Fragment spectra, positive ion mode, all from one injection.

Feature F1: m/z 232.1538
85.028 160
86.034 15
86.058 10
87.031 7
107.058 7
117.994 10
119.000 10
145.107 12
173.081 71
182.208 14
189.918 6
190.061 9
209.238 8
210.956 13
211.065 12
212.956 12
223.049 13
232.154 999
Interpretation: Ion formula C11H22NO4+; adduct and structure open. (p = 0.99). Observed at 1.7 min.
Annotated peaks: 85.028 = C4H5O2+ (C7H17NO2 lost); 173.081 = C8H13O4+ (C3H9N lost); 232.154 = C11H22NO4+ precursor

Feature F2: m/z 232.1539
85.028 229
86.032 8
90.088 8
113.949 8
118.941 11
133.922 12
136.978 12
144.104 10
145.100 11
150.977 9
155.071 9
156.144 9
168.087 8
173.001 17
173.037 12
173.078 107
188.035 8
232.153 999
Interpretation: Ion formula C11H22NO4+; adduct and structure open. (p = 0.99). Observed at 1.8 min.
Annotated peaks: 85.028 = C4H5O2+ (C7H17NO2 lost); 155.071 = C8H11O3+ (C3H11NO lost); 232.153 = C11H22NO4+ precursor

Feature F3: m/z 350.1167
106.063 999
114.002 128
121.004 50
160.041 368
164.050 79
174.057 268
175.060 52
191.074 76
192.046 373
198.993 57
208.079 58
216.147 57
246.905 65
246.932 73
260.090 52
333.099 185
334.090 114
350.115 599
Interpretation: Formula C16H19N3O4S, ion [M+H]+. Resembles Ampicillin (CC1(C)SC2C(NC(=O)C(N)c3ccccc3)C(=O)N2C1C(=O)O) but not peak for peak; possibly an isomer. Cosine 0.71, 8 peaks. Observed at 2.0 min.
Annotated peaks: 114.002 = C4H4NOS+; 160.041 = C6H10NO2S+ (C10H10N2O2 lost); 174.057 = C7H12NO2S+ (C9H8N2O2 lost); 192.046 = C10H10NOS+ (C6H10N2O3 lost); 350.115 = C16H20N3O4S+ precursor

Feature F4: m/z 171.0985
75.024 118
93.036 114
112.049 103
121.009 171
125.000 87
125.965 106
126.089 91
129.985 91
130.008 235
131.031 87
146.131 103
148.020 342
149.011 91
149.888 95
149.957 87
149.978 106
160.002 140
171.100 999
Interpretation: No annotation. Observed at 2.0 min.

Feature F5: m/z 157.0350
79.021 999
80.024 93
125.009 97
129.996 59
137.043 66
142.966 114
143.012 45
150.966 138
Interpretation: Ion formula C4H13O2S2+; adduct and structure open. (p = 0.99). Observed at 2.0 min.
Annotated peaks: 79.021 = C2H7OS+ (C2H6OS lost); 125.009 = C3H9OS2+ (CH4O lost)

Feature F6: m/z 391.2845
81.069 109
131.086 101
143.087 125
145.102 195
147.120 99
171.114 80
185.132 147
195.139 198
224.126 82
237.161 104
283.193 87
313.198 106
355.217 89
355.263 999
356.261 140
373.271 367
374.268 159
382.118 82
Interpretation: Ion formula C24H39O4+; adduct and structure open. Class: Steroids and steroid derivatives. (p = 1.00). Observed at 2.9 min.
Annotated peaks: 81.069 = C6H9+; 131.086 = C10H11+; 145.102 = C11H13+; 185.132 = C14H17+; 195.139 = C12H19O2+ (C12H20O2 lost); 355.263 = C24H35O2+ (2 H2O lost); 373.271 = C24H37O3+ (H2O lost)

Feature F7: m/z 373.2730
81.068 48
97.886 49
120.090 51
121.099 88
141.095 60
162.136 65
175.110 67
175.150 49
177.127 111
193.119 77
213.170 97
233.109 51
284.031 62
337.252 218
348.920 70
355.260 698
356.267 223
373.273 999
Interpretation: Ion formula C24H37O3+; adduct and structure open. (p = 0.99). Observed at 2.9 min.
Annotated peaks: 175.110 = C12H15O+ (C12H22O2 lost); 177.127 = C12H17O+ (C12H20O2 lost); 337.252 = C24H33O+ (2 H2O lost); 355.260 = C24H35O2+ (H2O lost); 373.273 = C24H37O3+ precursor

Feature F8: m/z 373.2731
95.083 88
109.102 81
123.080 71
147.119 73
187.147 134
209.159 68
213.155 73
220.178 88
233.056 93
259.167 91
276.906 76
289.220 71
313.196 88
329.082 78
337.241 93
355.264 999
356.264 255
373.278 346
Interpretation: Ion formula C24H37O3+; adduct and structure open. (p = 0.98). Observed at 2.9 min.
Annotated peaks: 109.102 = C8H13+; 123.080 = C8H11O+; 187.147 = C14H19+ (C10H18O3 lost); 355.264 = C24H35O2+ (H2O lost)

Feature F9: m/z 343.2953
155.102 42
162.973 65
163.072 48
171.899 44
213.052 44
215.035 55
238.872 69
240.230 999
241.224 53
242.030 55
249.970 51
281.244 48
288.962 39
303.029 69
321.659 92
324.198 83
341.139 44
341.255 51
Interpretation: Ion formula C19H39N2O3+; adduct and structure open. (p = 0.95). Observed at 3.1 min.
Annotated peaks: 240.230 = C15H30NO+ (C4H9NO2 lost)

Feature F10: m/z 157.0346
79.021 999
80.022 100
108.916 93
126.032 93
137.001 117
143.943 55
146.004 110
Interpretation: Ion formula C4H13O2S2+; adduct and structure open. (p = 0.97). Observed at 3.1 min.
Annotated peaks: 79.021 = C2H7OS+ (C2H6OS lost)

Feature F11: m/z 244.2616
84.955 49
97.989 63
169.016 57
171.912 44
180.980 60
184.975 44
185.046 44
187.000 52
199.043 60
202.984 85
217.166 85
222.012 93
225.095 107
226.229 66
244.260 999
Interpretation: Not annotated. Observed at 3.2 min.

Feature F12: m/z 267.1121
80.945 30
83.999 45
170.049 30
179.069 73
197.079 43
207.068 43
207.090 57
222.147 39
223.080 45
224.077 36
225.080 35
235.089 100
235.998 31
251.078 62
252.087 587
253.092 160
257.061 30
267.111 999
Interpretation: Likely formula C16H14N2O2 ([M+H]+, ion C16H15N2O2+). (p = 0.96). Observed at 3.8 min.
Annotated peaks: 207.090 = C14H11N2+ (C2H4O2 lost); 267.111 = C16H15N2O2+ precursor

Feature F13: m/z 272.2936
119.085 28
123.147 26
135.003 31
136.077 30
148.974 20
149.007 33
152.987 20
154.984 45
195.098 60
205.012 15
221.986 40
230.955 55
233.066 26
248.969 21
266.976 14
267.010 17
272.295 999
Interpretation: No annotation. Observed at 3.9 min.

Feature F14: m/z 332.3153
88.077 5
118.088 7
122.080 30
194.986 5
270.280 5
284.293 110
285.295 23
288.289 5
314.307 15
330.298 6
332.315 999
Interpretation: Likely formula C19H41NO3 ([M+H]+, ion C19H42NO3+). (p = 0.79). Observed at 4.1 min.
Annotated peaks: 88.077 = C4H10NO+; 122.080 = C4H12NO3+; 270.280 = C17H36NO+ (C2H6O2 lost); 284.293 = C18H38NO+ (CH4O2 lost); 288.289 = C17H38NO2+ (C2H4O lost); 314.307 = C19H40NO2+ (H2O lost); 332.315 = C19H42NO3+ precursor
Ranked candidates for C19H41NO3 [M+H]+: CCCCCCCCCCCCCCC[N+]([O-])(CCO)CCO (in silico): 0.20; other: 0.80

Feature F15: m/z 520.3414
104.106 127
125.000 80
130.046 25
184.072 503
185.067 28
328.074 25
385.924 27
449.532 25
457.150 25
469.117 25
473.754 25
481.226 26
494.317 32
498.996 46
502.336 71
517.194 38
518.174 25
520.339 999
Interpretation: Fragments are those of a lysophosphatidylcholine. Mass fits LPC 18:2, C26H50NO7P, as [M+H]+. Double-bond position and branching are not determined. Observed at 4.1 min.
Annotated peaks: 104.106 = C5H14NO+; 125.000 = C2H6O4P+; 184.072 = C5H15NO4P+; 520.339 = C26H51NO7P+ precursor

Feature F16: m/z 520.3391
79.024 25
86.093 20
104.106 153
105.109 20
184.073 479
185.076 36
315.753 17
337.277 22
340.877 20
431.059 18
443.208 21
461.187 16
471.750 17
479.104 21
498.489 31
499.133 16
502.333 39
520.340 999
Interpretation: Lipid: LPC 18:2 (C26H50NO7P, [M+H]+). The chain is known only by its carbons and double bonds. Observed at 4.2 min.
Annotated peaks: 104.106 = C5H14NO+; 184.073 = C5H15NO4P+; 520.340 = C26H51NO7P+ precursor

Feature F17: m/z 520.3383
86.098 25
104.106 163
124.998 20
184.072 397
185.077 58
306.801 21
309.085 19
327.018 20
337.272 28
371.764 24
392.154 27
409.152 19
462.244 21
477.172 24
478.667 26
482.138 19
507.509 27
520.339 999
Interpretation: Lipid: LPC 18:2 (C26H50NO7P, [M+H]+). Observed at 4.2 min.
Annotated peaks: 104.106 = C5H14NO+; 184.072 = C5H15NO4P+; 337.272 = C21H37O3+ (C5H14NO4P lost); 520.339 = C26H51NO7P+ precursor

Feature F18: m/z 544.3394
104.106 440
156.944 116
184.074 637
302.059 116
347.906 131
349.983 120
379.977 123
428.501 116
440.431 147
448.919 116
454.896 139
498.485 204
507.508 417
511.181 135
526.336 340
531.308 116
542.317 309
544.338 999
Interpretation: LPC 20:4, C28H50NO7P, [M+H]+; lysophosphatidylcholine by its class-specific fragments. Observed at 4.2 min.
Annotated peaks: 104.106 = C5H14NO+; 544.338 = C28H51NO7P+ precursor

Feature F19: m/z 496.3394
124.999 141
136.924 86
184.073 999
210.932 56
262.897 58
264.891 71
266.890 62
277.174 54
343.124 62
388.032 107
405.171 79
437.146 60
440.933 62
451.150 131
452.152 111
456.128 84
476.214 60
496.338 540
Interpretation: Ion formula C24H51NO7P+; adduct and structure open. (p = 0.99). Observed at 4.3 min.
Annotated peaks: 124.999 = C2H6O4P+; 184.073 = C5H15NO4P+; 496.338 = C24H51NO7P+ precursor

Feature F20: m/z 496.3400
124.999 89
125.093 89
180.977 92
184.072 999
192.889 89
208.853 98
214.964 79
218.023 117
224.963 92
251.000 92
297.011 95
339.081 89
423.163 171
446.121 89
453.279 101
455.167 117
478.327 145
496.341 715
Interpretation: Ion formula C24H51NO7P+; adduct and structure open. (p = 0.99). Observed at 4.3 min.
Annotated peaks: 124.999 = C2H6O4P+; 184.072 = C5H15NO4P+; 478.327 = C24H49NO6P+ (H2O lost); 496.341 = C24H51NO7P+ precursor

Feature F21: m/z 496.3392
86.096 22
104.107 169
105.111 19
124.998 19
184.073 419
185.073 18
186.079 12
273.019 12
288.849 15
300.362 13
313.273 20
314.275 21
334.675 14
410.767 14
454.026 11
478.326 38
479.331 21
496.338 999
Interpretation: Lipid: LPC 16:0 (C24H50NO7P, [M+H]+). Observed at 4.4 min.
Annotated peaks: 86.096 = C5H12N+; 104.107 = C5H14NO+; 184.073 = C5H15NO4P+; 313.273 = C19H37O3+ (C5H14NO4P lost); 478.326 = C24H49NO6P+ (H2O lost); 496.338 = C24H51NO7P+ precursor

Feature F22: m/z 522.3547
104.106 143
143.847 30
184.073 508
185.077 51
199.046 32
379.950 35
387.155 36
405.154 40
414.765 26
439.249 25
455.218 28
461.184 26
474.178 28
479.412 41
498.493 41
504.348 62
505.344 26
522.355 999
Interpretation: [M+H]+ of LPC 18:1, C26H52NO7P (rule-based lipid annotation). Observed at 4.7 min.
Annotated peaks: 104.106 = C5H14NO+; 184.073 = C5H15NO4P+; 522.355 = C26H53NO7P+ precursor

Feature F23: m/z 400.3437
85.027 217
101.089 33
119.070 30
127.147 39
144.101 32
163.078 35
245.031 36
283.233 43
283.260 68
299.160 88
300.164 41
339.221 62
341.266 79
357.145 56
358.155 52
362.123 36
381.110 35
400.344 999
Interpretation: CAR 16:0, C23H45NO4, [M+H]+; acylcarnitine by its class-specific fragments. Branching and the place of the chain on the backbone are not determined. Observed at 4.9 min.
Annotated peaks: 85.027 = C4H5O2+; 119.070 = C5H11O3+; 127.147 = C9H19+; 144.101 = C7H14NO2+; 283.260 = C18H35O2+ (C5H11NO2 lost); 341.266 = C20H37O4+ (C3H9N lost); 400.344 = C23H46NO4+ precursor

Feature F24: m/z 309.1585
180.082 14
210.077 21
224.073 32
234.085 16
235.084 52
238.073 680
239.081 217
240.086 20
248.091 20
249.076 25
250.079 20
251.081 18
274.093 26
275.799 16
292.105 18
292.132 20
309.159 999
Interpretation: Likely formula C19H20N2O2 ([M+H]+, ion C19H21N2O2+). Class: Anthracenes. (p = 0.95). Observed at 5.1 min.
Annotated peaks: 235.084 = C15H11N2O+ (C4H10O lost); 239.081 = C14H11N2O2+ (C5H10 lost); 309.159 = C19H21N2O2+ precursor
Ranked candidates for C19H20N2O2 [M+H]+: 1-amino-4-(pentylamino)anthracene-9,10-dione, CCCCCNc1ccc(N)c2c1C(=O)c1ccccc1C2=O: 0.07; CC(C)CCNc1ccc(N)c2c1C(=O)c1ccccc1C2=O (in silico): 0.05; other: 0.88

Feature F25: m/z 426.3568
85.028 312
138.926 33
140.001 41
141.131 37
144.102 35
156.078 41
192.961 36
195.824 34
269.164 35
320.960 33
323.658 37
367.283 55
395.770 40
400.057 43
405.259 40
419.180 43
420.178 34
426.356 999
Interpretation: Fragments are those of a acylcarnitine. Mass fits CAR 18:1, C25H47NO4, as [M+H]+. Observed at 5.1 min.
Annotated peaks: 85.028 = C4H5O2+; 144.102 = C7H14NO2+; 367.283 = C22H39O4+ (C3H9N lost); 426.356 = C25H48NO4+ precursor

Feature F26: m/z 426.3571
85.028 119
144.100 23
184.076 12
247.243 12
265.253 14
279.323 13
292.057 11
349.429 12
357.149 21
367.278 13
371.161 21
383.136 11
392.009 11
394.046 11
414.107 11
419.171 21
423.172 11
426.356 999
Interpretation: Ion formula C25H48NO4+; adduct and structure open. Class: Fatty Acyls. (p = 0.97). Observed at 5.2 min.
Annotated peaks: 85.028 = C4H5O2+; 247.243 = C18H31+ (C7H17NO4 lost); 265.253 = C18H33O+ (C7H15NO3 lost); 426.356 = C25H48NO4+ precursor

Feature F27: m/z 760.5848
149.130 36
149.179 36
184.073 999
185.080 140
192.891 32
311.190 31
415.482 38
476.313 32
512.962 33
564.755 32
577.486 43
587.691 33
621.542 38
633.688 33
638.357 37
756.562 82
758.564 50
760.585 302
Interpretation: Fragments are those of a phosphatidylcholine. Mass fits PC 34:1, C42H82NO8P, as [M+H]+. Observed at 6.3 min.
Annotated peaks: 184.073 = C5H15NO4P+; 185.080 = C9H13O4+; 760.585 = C42H83NO8P+ precursor

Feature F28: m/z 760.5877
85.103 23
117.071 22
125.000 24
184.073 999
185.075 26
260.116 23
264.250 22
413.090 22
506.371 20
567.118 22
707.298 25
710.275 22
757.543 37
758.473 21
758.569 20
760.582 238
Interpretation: phosphatidylcholine; PC 34:1; C42H82NO8P; [M+H]+. Observed at 6.4 min.
Annotated peaks: 184.073 = C5H15NO4P+; 760.582 = C42H83NO8P+ precursor

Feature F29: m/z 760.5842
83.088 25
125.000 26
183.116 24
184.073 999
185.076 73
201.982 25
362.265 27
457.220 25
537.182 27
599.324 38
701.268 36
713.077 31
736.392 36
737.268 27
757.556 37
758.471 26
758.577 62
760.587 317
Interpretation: [M+H]+ of PC 34:1, C42H82NO8P (rule-based lipid annotation). Observed at 6.4 min.
Annotated peaks: 184.073 = C5H15NO4P+; 760.587 = C42H83NO8P+ precursor

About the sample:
Species: Mus musculus
Acquired on: maXis
Study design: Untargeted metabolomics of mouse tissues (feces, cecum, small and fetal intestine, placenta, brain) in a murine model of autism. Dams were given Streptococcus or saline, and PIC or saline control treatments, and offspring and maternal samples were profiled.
Dataset: CalTech murine model autism study
